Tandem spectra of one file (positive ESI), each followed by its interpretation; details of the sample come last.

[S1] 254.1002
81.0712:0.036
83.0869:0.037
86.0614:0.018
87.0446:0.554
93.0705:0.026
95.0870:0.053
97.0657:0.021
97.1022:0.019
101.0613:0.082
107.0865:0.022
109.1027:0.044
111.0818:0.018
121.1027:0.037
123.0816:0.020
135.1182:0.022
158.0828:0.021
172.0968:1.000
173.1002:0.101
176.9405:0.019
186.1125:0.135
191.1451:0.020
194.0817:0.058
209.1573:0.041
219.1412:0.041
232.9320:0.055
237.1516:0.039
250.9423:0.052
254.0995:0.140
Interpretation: Ion C10H17NNaO5+, likely [M+Na]+ of C10H17NO5; structure open. Likely class: Carboxylic acids and derivatives. Another ion of the same compound would help confirm this. Confidence 0.91. Elutes at 4.1 min.
Peaks: m/z 87.0446 C4H7O2+ (C6H10NNaO3 lost); m/z 172.0968 C8H14NO3+ (C2H3NaO2 lost); m/z 186.1125 C9H16NO3+ (CHNaO2 lost); m/z 194.0817 C10H12NO3+ (H5NaO2 lost); m/z 254.0995 C10H17NNaO5+ (precursor)

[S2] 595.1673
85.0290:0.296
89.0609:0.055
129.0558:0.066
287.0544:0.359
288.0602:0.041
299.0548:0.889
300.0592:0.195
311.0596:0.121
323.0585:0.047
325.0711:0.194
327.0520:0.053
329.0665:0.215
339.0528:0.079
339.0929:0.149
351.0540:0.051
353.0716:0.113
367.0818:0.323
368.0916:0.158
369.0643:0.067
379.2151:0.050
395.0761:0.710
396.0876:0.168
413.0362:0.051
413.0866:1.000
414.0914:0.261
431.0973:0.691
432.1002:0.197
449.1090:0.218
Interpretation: Ion formula C27H31O15+; adduct and structure open. Confidence 1.00. Elutes at 3.8 min.
Peaks: m/z 85.0290 C4H5O2+; m/z 89.0609 C4H9O2+; m/z 129.0558 C6H9O3+; m/z 287.0544 C15H11O6+; m/z 299.0548 C16H11O6+; m/z 325.0711 C18H13O6+; m/z 327.0520 C17H11O7+; m/z 329.0665 C17H13O7+; m/z 339.0929 C12H19O11+; m/z 353.0716 C12H17O12+; m/z 367.0818 C20H15O7+; m/z 368.0916 C20H16O7+•; m/z 413.0362 C16H13O13+ (C11H18O2 lost); m/z 413.0866 C21H17O9+ (C6H14O6 lost); m/z 431.0973 C21H19O10+ (C6H12O5 lost); m/z 449.1090 C21H21O11+ (C6H10O4 lost)

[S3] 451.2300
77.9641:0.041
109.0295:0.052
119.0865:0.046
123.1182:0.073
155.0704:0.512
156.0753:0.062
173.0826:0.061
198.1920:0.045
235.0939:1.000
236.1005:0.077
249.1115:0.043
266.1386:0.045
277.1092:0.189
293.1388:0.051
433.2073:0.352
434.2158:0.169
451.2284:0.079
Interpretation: No confident match or formula. Elutes at 3.8 min.

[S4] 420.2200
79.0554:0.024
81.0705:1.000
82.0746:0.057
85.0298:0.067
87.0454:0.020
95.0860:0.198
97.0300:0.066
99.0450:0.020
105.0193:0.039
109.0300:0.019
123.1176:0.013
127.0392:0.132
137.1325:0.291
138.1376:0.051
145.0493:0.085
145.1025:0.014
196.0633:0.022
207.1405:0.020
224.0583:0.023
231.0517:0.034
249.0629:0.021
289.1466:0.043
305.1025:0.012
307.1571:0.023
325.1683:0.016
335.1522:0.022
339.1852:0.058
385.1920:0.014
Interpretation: Ion C19H34NO9+, likely [M+NH4]+ of C19H30O9; structure open. Confidence 0.97. Elutes at 3.7 min.
Peaks: m/z 81.0705 C6H9+; m/z 95.0860 C7H11+; m/z 127.0392 C6H7O3+; m/z 137.1325 C10H17+; m/z 145.0493 C6H9O4+
Possible structures for C19H30O9 [M+NH4]+ (probability): C=CC(C)(CCC=C(C)C)OC1OC(COC(=O)CC(=O)O)C(O)C(O)C1O 44%; CC(C)=CCCC(C)=CCOC1OC(COC(=O)CC(=O)O)C(O)C(O)C1O 33%; something else 23%

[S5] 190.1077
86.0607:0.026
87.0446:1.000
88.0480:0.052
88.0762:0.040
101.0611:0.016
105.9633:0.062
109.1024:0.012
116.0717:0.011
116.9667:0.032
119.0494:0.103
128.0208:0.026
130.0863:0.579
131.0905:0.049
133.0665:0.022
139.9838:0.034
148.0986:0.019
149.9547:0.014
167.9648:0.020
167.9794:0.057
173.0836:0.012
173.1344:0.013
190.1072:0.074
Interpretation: Ion formula C8H16NO4+; adduct and structure open. Likely class: Carboxylic acids and derivatives. Confidence 1.00. Elutes at 3.9 min.
Peaks: m/z 87.0446 C4H7O2+ (C4H9NO2 lost); m/z 119.0494 C8H7O+ (H9NO3 lost); m/z 130.0863 C6H12NO2+ (C2H4O2 lost); m/z 190.1072 C8H16NO4+ (precursor)

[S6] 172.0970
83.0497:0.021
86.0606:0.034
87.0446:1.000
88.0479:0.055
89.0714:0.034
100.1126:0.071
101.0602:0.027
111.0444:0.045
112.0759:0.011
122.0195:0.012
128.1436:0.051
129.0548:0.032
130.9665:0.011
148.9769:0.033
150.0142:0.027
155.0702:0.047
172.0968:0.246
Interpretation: Ion formula C8H14NO3+; adduct and structure open. Confidence 0.99. Elutes at 3.5 min.
Peaks: m/z 87.0446 C4H7O2+ (C4H7NO lost); m/z 100.1126 C6H14N+ (C2O3 lost); m/z 111.0444 C6H7O2+ (C2H7NO lost); m/z 155.0702 C8H11O3+ (NH3 lost); m/z 172.0968 C8H14NO3+ (precursor)

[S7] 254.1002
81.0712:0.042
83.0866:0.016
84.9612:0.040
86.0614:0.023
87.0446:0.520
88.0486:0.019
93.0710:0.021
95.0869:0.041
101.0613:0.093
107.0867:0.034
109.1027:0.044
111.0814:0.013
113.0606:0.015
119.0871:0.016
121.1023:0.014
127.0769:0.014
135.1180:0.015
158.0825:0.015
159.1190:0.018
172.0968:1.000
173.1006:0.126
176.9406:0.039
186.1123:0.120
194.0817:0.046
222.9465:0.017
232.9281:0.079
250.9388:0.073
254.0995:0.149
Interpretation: Ion C10H17NNaO5+, likely [M+Na]+ of C10H17NO5; structure open. Likely class: Carboxylic acids and derivatives. Another ion of the same compound would help confirm this. Confidence 0.91. Elutes at 4.0 min.
Peaks: m/z 87.0446 C4H7O2+ (C6H10NNaO3 lost); m/z 172.0968 C8H14NO3+ (C2H3NaO2 lost); m/z 186.1123 C9H16NO3+ (CHNaO2 lost); m/z 194.0817 C10H12NO3+ (H5NaO2 lost); m/z 254.0995 C10H17NNaO5+ (precursor)

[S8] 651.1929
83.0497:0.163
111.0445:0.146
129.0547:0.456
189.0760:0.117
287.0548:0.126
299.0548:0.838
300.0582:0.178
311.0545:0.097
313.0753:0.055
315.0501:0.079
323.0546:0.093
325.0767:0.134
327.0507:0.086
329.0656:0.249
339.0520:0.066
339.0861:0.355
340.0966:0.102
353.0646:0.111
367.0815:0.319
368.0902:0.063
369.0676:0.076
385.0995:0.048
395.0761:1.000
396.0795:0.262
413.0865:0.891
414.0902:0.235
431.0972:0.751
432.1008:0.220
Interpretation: Ion C30H35O16+, likely [M+H]+ of C30H34O16; structure open. Likely class: Flavonoids. Confidence 0.97. Elutes at 3.5 min.
Peaks: m/z 83.0497 C5H7O+; m/z 111.0445 C6H7O2+; m/z 129.0547 C6H9O3+; m/z 189.0760 C8H13O5+; m/z 287.0548 C15H11O6+; m/z 299.0548 C16H11O6+; m/z 311.0545 C17H11O6+; m/z 315.0501 C16H11O7+; m/z 323.0546 C18H11O6+; m/z 325.0767 C11H17O11+; m/z 327.0507 C17H11O7+; m/z 329.0656 C17H13O7+; m/z 339.0520 C18H11O7+; m/z 339.0861 C19H15O6+; m/z 340.0966 C19H16O6+•; m/z 353.0646 C19H13O7+; m/z 367.0815 C20H15O7+; m/z 369.0676 C12H17O13+; m/z 385.0995 C13H21O13+; m/z 395.0761 C21H15O8+; m/z 413.0865 C21H17O9+; m/z 431.0972 C21H19O10+

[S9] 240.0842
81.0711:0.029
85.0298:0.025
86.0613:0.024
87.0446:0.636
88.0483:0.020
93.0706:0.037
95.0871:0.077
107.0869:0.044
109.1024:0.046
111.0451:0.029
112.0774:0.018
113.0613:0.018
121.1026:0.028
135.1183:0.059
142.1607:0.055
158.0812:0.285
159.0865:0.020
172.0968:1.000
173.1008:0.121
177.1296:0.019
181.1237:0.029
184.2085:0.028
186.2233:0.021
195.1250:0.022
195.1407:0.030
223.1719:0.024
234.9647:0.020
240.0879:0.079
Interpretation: Ion C9H15NNaO5+, likely [M+Na]+ of C9H15NO5; structure open. Likely class: Carboxylic acids and derivatives. Another ion of the same compound would help confirm this. Confidence 0.92. Elutes at 4.0 min.
Peaks: m/z 87.0446 C4H7O2+ (C5H8NNaO3 lost); m/z 109.1024 C8H13+ (CH2NNaO5 lost); m/z 158.0812 C7H12NO3+ (C2H3NaO2 lost); m/z 172.0968 C8H14NO3+ (CHNaO2 lost)

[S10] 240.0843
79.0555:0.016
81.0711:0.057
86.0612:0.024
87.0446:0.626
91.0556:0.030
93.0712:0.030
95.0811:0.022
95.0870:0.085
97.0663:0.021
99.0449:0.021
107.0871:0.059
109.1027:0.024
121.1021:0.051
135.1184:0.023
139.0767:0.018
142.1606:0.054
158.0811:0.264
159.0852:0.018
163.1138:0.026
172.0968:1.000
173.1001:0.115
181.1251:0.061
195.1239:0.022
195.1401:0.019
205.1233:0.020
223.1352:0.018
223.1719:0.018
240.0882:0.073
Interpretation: Ion C9H15NNaO5+, likely [M+Na]+ of C9H15NO5; structure open. Likely class: Carboxylic acids and derivatives. Another ion of the same compound would help confirm this. Confidence 0.92. Elutes at 3.9 min.
Peaks: m/z 87.0446 C4H7O2+ (C5H8NNaO3 lost); m/z 158.0811 C7H12NO3+ (C2H3NaO2 lost); m/z 172.0968 C8H14NO3+ (CHNaO2 lost)

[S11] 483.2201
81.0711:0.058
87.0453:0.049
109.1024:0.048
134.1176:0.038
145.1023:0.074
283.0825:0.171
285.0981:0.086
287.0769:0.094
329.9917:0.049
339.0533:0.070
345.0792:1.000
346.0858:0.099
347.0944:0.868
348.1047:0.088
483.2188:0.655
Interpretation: Ion C22H36NaO10+, likely [M+Na]+ of C22H36O10; structure open. Confidence 0.99. Elutes at 3.7 min.
Peaks: m/z 81.0711 C6H9+; m/z 109.1024 C8H13+; m/z 145.1023 C11H13+; m/z 283.0825 C13H15O7+; m/z 285.0981 C13H17O7+ (C9H19NaO3 lost); m/z 287.0769 C12H15O8+ (C10H21NaO2 lost); m/z 345.0792 C12H18NaO10+ (C10H18 lost); m/z 347.0944 C12H20NaO10+ (C10H16 lost); m/z 483.2188 C22H36NaO10+ (precursor)
Possible structures for C22H36O10 [M+Na]+ (probability): C=CC(C)(CCC=C(C)C)OC1OC(COC(=O)CC(C)(O)CC(=O)O)C(O)C(O)C1O 30%; something else 70%

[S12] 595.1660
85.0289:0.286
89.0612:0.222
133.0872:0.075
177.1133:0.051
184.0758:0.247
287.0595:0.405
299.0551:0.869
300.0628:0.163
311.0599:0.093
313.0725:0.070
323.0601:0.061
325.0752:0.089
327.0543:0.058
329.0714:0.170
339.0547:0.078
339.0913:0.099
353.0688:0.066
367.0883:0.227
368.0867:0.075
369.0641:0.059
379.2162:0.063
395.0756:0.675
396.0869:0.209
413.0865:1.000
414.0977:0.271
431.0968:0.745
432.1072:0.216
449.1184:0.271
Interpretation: Ion formula C27H31O15+; adduct and structure open. Confidence 1.00. Elutes at 3.9 min.
Peaks: m/z 85.0289 C4H5O2+; m/z 133.0872 C6H13O3+; m/z 177.1133 C8H17O4+; m/z 299.0551 C16H11O6+; m/z 300.0628 C16H12O6+•; m/z 313.0725 C17H13O6+; m/z 323.0601 C11H15O11+; m/z 329.0714 C10H17O12+; m/z 339.0913 C12H19O11+; m/z 367.0883 C13H19O12+; m/z 396.0869 C21H16O8+•; m/z 413.0865 C21H17O9+ (C6H14O6 lost); m/z 414.0977 C21H18O9+•; m/z 431.0968 C21H19O10+ (C6H12O5 lost); m/z 432.1072 C21H20O10+•

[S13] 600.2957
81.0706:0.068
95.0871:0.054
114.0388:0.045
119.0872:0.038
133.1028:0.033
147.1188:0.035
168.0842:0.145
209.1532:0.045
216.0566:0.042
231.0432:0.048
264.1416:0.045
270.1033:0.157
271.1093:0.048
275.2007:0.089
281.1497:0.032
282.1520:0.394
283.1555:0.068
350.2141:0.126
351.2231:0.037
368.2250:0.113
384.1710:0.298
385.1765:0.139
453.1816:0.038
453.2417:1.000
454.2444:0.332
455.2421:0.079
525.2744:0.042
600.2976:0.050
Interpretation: Unknown. Elutes at 3.9 min.

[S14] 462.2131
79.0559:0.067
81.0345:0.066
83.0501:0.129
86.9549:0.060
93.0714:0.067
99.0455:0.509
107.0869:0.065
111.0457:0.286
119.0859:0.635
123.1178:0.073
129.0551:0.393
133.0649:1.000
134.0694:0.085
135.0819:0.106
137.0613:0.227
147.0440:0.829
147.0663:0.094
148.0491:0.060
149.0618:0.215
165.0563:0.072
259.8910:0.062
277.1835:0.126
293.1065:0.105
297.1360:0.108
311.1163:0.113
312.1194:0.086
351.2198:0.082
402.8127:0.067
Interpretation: Ion C24H32NO8+, likely [M+NH4]+ of C24H28O8; structure open. Confidence 0.92. Elutes at 4.1 min.
Peaks: m/z 81.0345 C5H5O+; m/z 83.0501 C5H7O+; m/z 119.0859 C9H11+; m/z 123.1178 C9H15+; m/z 129.0551 C6H9O3+; m/z 133.0649 C9H9O+; m/z 147.0440 C9H7O2+; m/z 147.0663 C6H11O4+; m/z 277.1835 C20H23N+•; m/z 297.1360 C18H19NO3+•; m/z 311.1163 C18H17NO4+•

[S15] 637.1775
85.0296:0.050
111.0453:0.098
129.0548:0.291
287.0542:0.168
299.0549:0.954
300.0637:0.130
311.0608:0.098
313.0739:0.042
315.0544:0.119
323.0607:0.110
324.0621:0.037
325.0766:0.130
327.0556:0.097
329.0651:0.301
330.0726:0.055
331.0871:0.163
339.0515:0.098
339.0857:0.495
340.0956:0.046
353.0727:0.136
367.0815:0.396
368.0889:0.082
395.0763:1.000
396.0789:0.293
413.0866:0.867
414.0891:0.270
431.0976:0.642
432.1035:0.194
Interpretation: Ion C29H33O16+, likely [M+H]+ of C29H32O16; structure open. Confidence 0.99. Elutes at 3.5 min.
Peaks: m/z 85.0296 C4H5O2+; m/z 111.0453 C6H7O2+; m/z 129.0548 C6H9O3+; m/z 287.0542 C15H11O6+; m/z 299.0549 C16H11O6+; m/z 300.0637 C16H12O6+•; m/z 311.0608 C10H15O11+; m/z 323.0607 C11H15O11+; m/z 325.0766 C11H17O11+; m/z 327.0556 C10H15O12+; m/z 329.0651 C17H13O7+; m/z 331.0871 C10H19O12+; m/z 339.0515 C18H11O7+; m/z 339.0857 C19H15O6+; m/z 353.0727 C12H17O12+; m/z 367.0815 C20H15O7+; m/z 395.0763 C21H15O8+; m/z 413.0866 C21H17O9+; m/z 431.0976 C21H19O10+

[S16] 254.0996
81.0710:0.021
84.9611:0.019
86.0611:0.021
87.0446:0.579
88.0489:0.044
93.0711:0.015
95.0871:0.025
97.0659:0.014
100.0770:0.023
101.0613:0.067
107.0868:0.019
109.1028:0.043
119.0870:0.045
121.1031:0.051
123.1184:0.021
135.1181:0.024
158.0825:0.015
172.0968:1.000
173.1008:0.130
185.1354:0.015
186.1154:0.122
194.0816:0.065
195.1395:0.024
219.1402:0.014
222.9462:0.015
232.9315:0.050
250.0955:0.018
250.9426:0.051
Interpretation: Ion C10H17NNaO5+, likely [M+Na]+ of C10H17NO5; structure open. Likely class: Carboxylic acids and derivatives. Another ion of the same compound would help confirm this. Confidence 0.91. Elutes at 3.7 min.
Peaks: m/z 87.0446 C4H7O2+ (C6H10NNaO3 lost); m/z 172.0968 C8H14NO3+ (C2H3NaO2 lost); m/z 194.0816 C10H12NO3+ (H5NaO2 lost)

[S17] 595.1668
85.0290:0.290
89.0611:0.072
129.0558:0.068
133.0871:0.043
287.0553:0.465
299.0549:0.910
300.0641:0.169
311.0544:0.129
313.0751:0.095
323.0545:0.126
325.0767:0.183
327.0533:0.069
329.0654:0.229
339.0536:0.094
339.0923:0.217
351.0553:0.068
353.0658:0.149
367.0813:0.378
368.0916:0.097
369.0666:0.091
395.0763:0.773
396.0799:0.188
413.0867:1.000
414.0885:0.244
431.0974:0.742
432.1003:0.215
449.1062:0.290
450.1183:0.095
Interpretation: Ion formula C27H31O15+; adduct and structure open. Confidence 1.00. Elutes at 3.5 min.
Peaks: m/z 85.0290 C4H5O2+; m/z 129.0558 C6H9O3+; m/z 133.0871 C6H13O3+; m/z 287.0553 C15H11O6+; m/z 299.0549 C16H11O6+; m/z 300.0641 C16H12O6+•; m/z 311.0544 C17H11O6+; m/z 323.0545 C18H11O6+; m/z 325.0767 C11H17O11+; m/z 329.0654 C17H13O7+; m/z 339.0923 C12H19O11+; m/z 351.0553 C12H15O12+; m/z 353.0658 C19H13O7+; m/z 367.0813 C20H15O7+; m/z 369.0666 C12H17O13+; m/z 413.0867 C21H17O9+ (C6H14O6 lost); m/z 431.0974 C21H19O10+ (C6H12O5 lost)

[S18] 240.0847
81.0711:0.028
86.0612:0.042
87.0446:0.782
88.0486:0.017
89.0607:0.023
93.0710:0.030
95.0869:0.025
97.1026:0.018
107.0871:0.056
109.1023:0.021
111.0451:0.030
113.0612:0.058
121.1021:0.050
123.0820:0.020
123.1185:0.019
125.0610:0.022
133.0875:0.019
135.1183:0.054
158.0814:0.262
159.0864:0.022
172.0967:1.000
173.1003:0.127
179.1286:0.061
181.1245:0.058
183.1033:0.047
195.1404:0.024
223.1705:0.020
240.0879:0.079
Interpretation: Ion C9H15NNaO5+, likely [M+Na]+ of C9H15NO5; structure open. Likely class: Carboxylic acids and derivatives. Another ion of the same compound would help confirm this. Confidence 0.90. Elutes at 4.1 min.
Peaks: m/z 86.0612 C4H8NO+ (C5H7NaO4 lost); m/z 87.0446 C4H7O2+ (C5H8NNaO3 lost); m/z 158.0814 C7H12NO3+ (C2H3NaO2 lost); m/z 172.0967 C8H14NO3+ (CHNaO2 lost)

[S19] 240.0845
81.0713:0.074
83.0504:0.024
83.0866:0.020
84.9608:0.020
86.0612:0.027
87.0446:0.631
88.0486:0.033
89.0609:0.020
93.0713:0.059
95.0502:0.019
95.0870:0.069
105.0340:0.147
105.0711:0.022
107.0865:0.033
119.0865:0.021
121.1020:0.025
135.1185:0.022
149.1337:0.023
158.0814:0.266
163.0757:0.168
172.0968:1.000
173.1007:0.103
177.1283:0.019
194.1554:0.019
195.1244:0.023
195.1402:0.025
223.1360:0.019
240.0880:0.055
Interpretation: Ion C9H15NNaO5+, likely [M+Na]+ of C9H15NO5; structure open. Likely class: Carboxylic acids and derivatives. Another ion of the same compound would help confirm this. Confidence 0.92. Elutes at 3.8 min.
Peaks: m/z 87.0446 C4H7O2+ (C5H8NNaO3 lost); m/z 105.0340 C7H5O+ (C2H10NNaO4 lost); m/z 158.0814 C7H12NO3+ (C2H3NaO2 lost); m/z 172.0968 C8H14NO3+ (CHNaO2 lost)

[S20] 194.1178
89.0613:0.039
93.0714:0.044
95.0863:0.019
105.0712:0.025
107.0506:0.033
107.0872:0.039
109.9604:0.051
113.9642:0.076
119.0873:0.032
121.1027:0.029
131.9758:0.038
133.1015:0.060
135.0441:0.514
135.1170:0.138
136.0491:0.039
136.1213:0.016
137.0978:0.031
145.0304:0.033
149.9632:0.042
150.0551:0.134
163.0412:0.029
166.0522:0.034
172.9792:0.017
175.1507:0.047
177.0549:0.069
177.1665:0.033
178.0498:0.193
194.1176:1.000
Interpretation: Ion formula C11H16NO2+; adduct and structure open. Confidence 0.98. Elutes at 3.5 min.
Peaks: m/z 105.0712 C8H9+ (C3H7NO2 lost); m/z 133.1015 C10H13+ (CH3NO2 lost); m/z 135.0441 C8H7O2+ (C3H9N lost); m/z 135.1170 C10H15+ (CHNO2 lost); m/z 150.0551 C8H8NO2+ (C3H8 lost); m/z 194.1176 C11H16NO2+ (precursor)

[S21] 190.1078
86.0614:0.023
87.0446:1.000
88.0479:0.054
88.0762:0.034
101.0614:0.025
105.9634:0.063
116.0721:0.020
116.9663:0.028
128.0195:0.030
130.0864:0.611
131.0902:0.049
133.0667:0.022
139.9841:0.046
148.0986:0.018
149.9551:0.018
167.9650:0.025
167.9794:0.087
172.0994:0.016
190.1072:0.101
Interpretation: Ion formula C8H16NO4+; adduct and structure open. Likely class: Carboxylic acids and derivatives. Confidence 1.00. Elutes at 3.8 min.
Peaks: m/z 87.0446 C4H7O2+ (C4H9NO2 lost); m/z 130.0864 C6H12NO2+ (C2H4O2 lost); m/z 190.1072 C8H16NO4+ (precursor)

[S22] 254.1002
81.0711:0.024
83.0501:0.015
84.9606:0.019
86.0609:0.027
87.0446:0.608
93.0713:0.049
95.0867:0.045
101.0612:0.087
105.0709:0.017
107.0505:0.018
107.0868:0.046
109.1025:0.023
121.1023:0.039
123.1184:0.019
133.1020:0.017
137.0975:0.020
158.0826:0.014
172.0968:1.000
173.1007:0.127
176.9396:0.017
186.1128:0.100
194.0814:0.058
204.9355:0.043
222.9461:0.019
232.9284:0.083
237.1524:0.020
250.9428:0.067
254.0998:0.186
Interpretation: Ion C10H17NNaO5+, likely [M+Na]+ of C10H17NO5; structure open. Likely class: Carboxylic acids and derivatives. Another ion of the same compound would help confirm this. Confidence 0.91. Elutes at 3.8 min.
Peaks: m/z 87.0446 C4H7O2+ (C6H10NNaO3 lost); m/z 95.0867 C7H11+ (C3H6NNaO5 lost); m/z 172.0968 C8H14NO3+ (C2H3NaO2 lost); m/z 186.1128 C9H16NO3+ (CHNaO2 lost); m/z 194.0814 C10H12NO3+ (H5NaO2 lost); m/z 254.0998 C10H17NNaO5+ (precursor)

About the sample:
Species: Zea mays
Acquired on: Q-Exactive
Method: Q-Exactive LC-MS/MS
Health: infected
Title: 3D-Maize I
Accession: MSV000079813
